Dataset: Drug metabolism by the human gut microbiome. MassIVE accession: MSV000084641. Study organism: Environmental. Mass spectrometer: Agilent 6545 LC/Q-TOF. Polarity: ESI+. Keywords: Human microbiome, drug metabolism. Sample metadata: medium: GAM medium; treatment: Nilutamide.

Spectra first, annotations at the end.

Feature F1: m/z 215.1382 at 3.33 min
109.076=0.156 C6H9N2+
110.045=0.156
110.082=0.732
111.054=1.000 C5H7N2O+
112.921=0.177
112.968=0.116
113.070=0.351 C5H9N2O+
113.106=0.249 C6H13N2+
114.042=0.338
114.092=0.125 C6H12NO+
126.077=0.965
130.065=0.145 C9H8N+
140.916=0.176
141.103=0.293 C7H13N2O+
Feature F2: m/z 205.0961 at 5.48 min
103.053=1.000 C8H7+
104.058=0.043
105.069=0.073 C8H9+
114.042=0.112
115.054=0.080 C9H7+
117.057=0.151
118.062=0.046
120.080=0.589 C8H10N+
130.064=0.115 C9H8N+
142.062=0.030
143.072=0.031
Feature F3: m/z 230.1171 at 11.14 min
102.046=0.051
103.053=1.000 C8H7+
112.899=0.128
121.064=0.448 C8H9O+
Feature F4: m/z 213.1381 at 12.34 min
107.059=0.173 C6H7N2+
115.055=0.087 C9H7+
117.016=0.033
121.076=0.721 C7H9N2+
122.083=1.000
139.049=0.041
140.048=0.156 C10H6N+
141.048=0.037
152.058=0.051
156.082=0.034
157.080=0.041
167.061=0.079
197.104=0.042
Feature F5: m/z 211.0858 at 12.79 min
115.053=0.664 C9H7+
116.050=0.036
140.050=0.151 C10H6N+
141.056=0.053
142.064=0.194 C10H8N+
166.065=0.051 C12H8N+
167.060=0.101 C11H7N2+
168.067=0.333
169.075=1.000 C11H9N2+
193.076=0.051 C13H9N2+
Feature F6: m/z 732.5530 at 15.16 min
109.101=0.222 C8H13+
111.116=0.057 C8H15+
121.099=0.076 C9H13+
123.116=0.127 C9H15+
125.131=0.039
135.116=0.049 C10H15+
149.131=0.038
239.236=0.134 C16H31O+
261.258=0.045 C19H33+
313.273=0.055 C19H37O3+
322.309=0.059 C21H40NO+
353.303=0.048 C22H41O3+
591.533=1.000 C38H71O4+
592.538=0.057
Feature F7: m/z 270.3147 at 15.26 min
100.111=0.165 C6H14N+
102.127=0.796 C6H16N+
114.126=0.171 C7H16N+
129.043=0.034
184.204=0.168 C12H26N+
186.220=1.000 C12H28N+
270.314=0.137 C18H40N+ precursor
Feature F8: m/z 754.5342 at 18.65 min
109.100=0.044 C8H13+
120.965=0.551
145.997=0.034
164.008=1.000 C2H8NNaO4P+
415.223=0.033
455.247=0.053
591.532=0.452
592.535=0.033
613.512=0.381 C38H70NaO4+
614.515=0.046
711.490=0.068 C38H73NaO8P+
Feature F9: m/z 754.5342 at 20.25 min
109.100=0.073 C8H13+
111.116=0.031
120.965=0.819
123.116=0.056 C9H15+
145.996=0.075
149.130=0.033
164.007=1.000 C2H8NNaO4P+
239.235=0.053 C16H31O+
455.249=0.033
591.531=0.626
592.539=0.045
613.513=0.467 C38H70NaO4+
631.526=0.034
711.486=0.116 C38H73NaO8P+

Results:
F1 (215.1382): Likely formula C10H18N2O3 ([M+H]+, ion C10H19N2O3+). (p = 0.94)
F2 (205.0961): Ion formula C11H13N2O2+; adduct and structure open. Likely class: Carboxylic acids and derivatives. (p = 0.97)
F3 (230.1171): Ion formula probably C14H16NO2+.
F4 (213.1381): Likely formula C14H16N2 ([M+H]+, ion C14H17N2+).
F5 (211.0858): Likely formula C13H10N2O ([M+H]+, ion C13H11N2O+). (p = 0.89)
F6 (732.5530): Level 3: PE 35:1 | C40H78NO8P | [M+H]+.
F7 (270.3147): Ion formula C18H40N+; adduct and structure open. Likely class: Organonitrogen compounds.
F8 (754.5342): Likely formula C40H78NO8P ([M+Na]+, ion C40H78NNaO8P+). Likely class: Glycerophospholipids.
F9 (754.5342): Likely formula C40H78NO8P ([M+Na]+, ion C40H78NNaO8P+). Likely class: Glycerophospholipids.
